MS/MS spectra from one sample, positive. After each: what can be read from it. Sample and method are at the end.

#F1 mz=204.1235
vs [> 50 %]: 204.124 [precursor] | s [15–50 %]: 85.028 [C4H5O2+] 145.050 [C6H9O4+] | w [≤ 4 %]: 85.000 105.976 113.024 129.077 130.051 [C5H8NO3+] 140.975 144.097 182.033
Call: Composition C9H18NO4+; not identified further. RT 0.3 min.

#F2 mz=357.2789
vs [> 50 %]: 357.279 [precursor] | m [4–15 %]: 95.088 159.115 [C12H15+] 161.133 [C12H17+] 163.145 167.107 [C10H15O2+] 175.155 187.144 201.167 222.155 235.171 [C15H23O2+] 243.209 [C18H27+] 247.169 [C16H23O2+] 250.191 261.187 [C17H25O2+] 275.201 [C18H27O2+] 279.212 [C21H27+] 338.214 339.231 339.268 [C24H35O+] | w [≤ 4 %]: 121.104 135.118 [C10H15+]
Call: Composition C24H37O2+; not identified further. RT 4.1 min.

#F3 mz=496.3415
vs [> 50 %]: 184.074 496.339 [precursor] | s [15–50 %]: 104.107 [C5H14NO+] | m [4–15 %]: 185.099 252.101 289.225 296.916 313.263 325.206 329.210 [C14H34O6P+] 334.284 379.177 380.187 419.252 [C21H40O6P+] 426.831 434.257 455.305 459.343 465.197 467.067 478.342 | w [≤ 4 %]: 319.235
Call: Fragments are those of a lysophosphatidylcholine. Mass fits LPC 16:0, C24H50NO7P, as [M+H]+. RT 4.3 min.

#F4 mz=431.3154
vs [> 50 %]: 431.316 [precursor] | s [15–50 %]: 395.296 [C27H39O2+] 413.311 | m [4–15 %]: 161.094 [C11H13O+] 177.132 178.131 201.158 227.142 [C16H19O+] 227.179 [C17H23+] 269.193 297.227 367.299 [C26H39O+] 396.295 397.303 414.182 414.312 | w [≤ 4 %]: 135.114 238.190 317.228 [C24H29+] 378.282 379.316 389.983
Call: Composition C27H43O4+; not identified further. RT 4.4 min.

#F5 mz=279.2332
vs [> 50 %]: 279.233 [precursor] | s [15–50 %]: 81.069 [C6H9+] 95.084 [C7H11+] | m [4–15 %]: 81.048 82.070 83.084 [C6H11+] 109.101 [C8H13+] 123.118 [C9H15+] 124.127 137.132 [C10H17+] 139.148 [C10H19+] 141.090 [C8H13O2+] 151.112 [C10H15O+] 167.113 174.992 191.145 [C13H19O+] 193.164 196.143 220.219 245.263 261.223 [C18H29O+] 268.151
Call: Composition C18H31O2+; not identified further. RT 5.0 min.

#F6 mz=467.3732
vs [> 50 %]: 431.353 [C28H47O3+] | s [15–50 %]: 389.339 [C26H45O2+] 391.357 [C26H47O2+] 403.360 [C27H47O2+] 413.338 [C28H45O2+] 414.351 415.349 432.355 449.365 [C28H49O4+] | m [4–15 %]: 80.947 137.095 [C9H13O+] 290.211 291.234 [C19H31O2+] 319.258 [C21H35O2+] 333.247 401.344 [C27H45O2+] 411.331 429.338 430.351 433.369 447.344 450.373
Call: Tentative composition C28H51O5+. RT 5.1 min.
Chance of each structure for C28H50O5 [M+H]+: CC(C)C(C)CCC(C)C1CC(O)C2C3C(O)C(O)C4(O)CC(O)CCC4(C)C3CCC12C: 14%; CC(CCC(C)C(C)(C)O)C1CCC2C3CC(O)C4(O)CC(O)CC(O)C4(C)C3CCC12C: 6%; something else: 80%

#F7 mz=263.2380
vs [> 50 %]: 263.238 [precursor] | s [15–50 %]: 109.100 [C8H13+] 133.102 [C10H13+] 163.149 [C12H19+] 245.226 [C18H29+] | m [4–15 %]: 81.069 [C6H9+] 85.100 [C6H13+] 95.084 [C7H11+] 113.096 [C7H13O+] 121.098 123.116 [C9H15+] 127.112 [C8H15O+] 147.116 [C11H15+] 149.134 161.138 162.137 164.074 176.156 183.171 186.896 189.164 [C14H21+] 246.212
Call: Composition C18H31O+; not identified further. RT 5.2 min.

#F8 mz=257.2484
vs [> 50 %]: 257.249 [precursor] | s [15–50 %]: 85.100 [C6H13+] 103.074 [C5H11O2+] | m [4–15 %]: 83.084 [C6H11+] 87.043 [C4H7O2+] 89.059 97.063 [C6H9O+] 101.061 [C5H9O2+] 131.107 [C7H15O2+] 135.114 181.157 | w [≤ 4 %]: 80.055 95.084 [C7H11+] 98.105 118.098 121.102 [C9H13+] 129.091 [C7H13O2+] 132.109 139.112 [C9H15O+] 153.130 159.143 254.017
Call: Composition C16H33O2+; not identified further. Class: Fatty Acyls. RT 5.4 min.
Chance of each structure for C16H32O2 [M+H]+: Methyl pentadecanoate, CCCCCCCCCCCCCCC(=O)OC: 25%; Tetradecyl acetate, CCCCCCCCCCCCCCOC(C)=O: 5%; Ethyl myristate, CCCCCCCCCCCCCC(=O)OCC: 3%; something else: 67%

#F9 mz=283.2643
vs [> 50 %]: 149.132 [C11H17+] 247.243 [C18H31+] | s [15–50 %]: 83.084 [C6H11+] 85.099 97.063 [C6H9O+] 97.096 109.103 121.098 125.097 [C8H13O+] 135.117 [C10H15+] 137.131 [C10H17+] 139.111 [C9H15O+] 143.109 150.133 163.149 167.141 [C11H19O+] 181.161 195.177 205.198 248.250 265.251 [C18H33O+] 283.264 [precursor]
Call: Composition C18H35O2+; not identified further. RT 5.5 min.

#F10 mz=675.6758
vs [> 50 %]: 338.343 [C22H44NO+] | s [15–50 %]: 339.346 | m [4–15 %]: 303.306 [C22H39+] 321.316 [C22H41O+] | w [≤ 4 %]: 135.116 184.169 212.203 226.217 240.235 304.307 322.317 340.351
Call: Composition C44H87N2O2+; not identified further. Class: Fatty Acyls. RT 5.9 min.

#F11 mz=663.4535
vs [> 50 %]: 495.267 [C30H40O4P+] 551.331 [C34H48O4P+] 607.388 [C38H56O4P+] 663.458 | s [15–50 %]: 439.204 [C26H32O4P+] 496.266 552.328 608.401 625.491 | m [4–15 %]: 195.098 328.081 330.092 377.116 383.151 440.207 552.258 553.340 [C34H50O4P+] 609.409 [C38H58O4P+] 622.438 624.463 625.419 661.452
Call: Composition C42H64O4P+; not identified further. Class: Organic phosphoric acids and derivatives. RT 6.3 min.

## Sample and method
Source: Homo sapiens
Instrument: maXis
Preparation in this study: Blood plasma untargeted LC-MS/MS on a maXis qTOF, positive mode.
Run details: clinical group: after antibiotics; time: 120 min after dosing; method: LC-MS/MS positive mode maXis; material: blood plasma; treatment: probe drugs (omeprazole, dextromethorphan, caffeine, midazolam)
Study: INN - Drug Metabolism Blood
Repository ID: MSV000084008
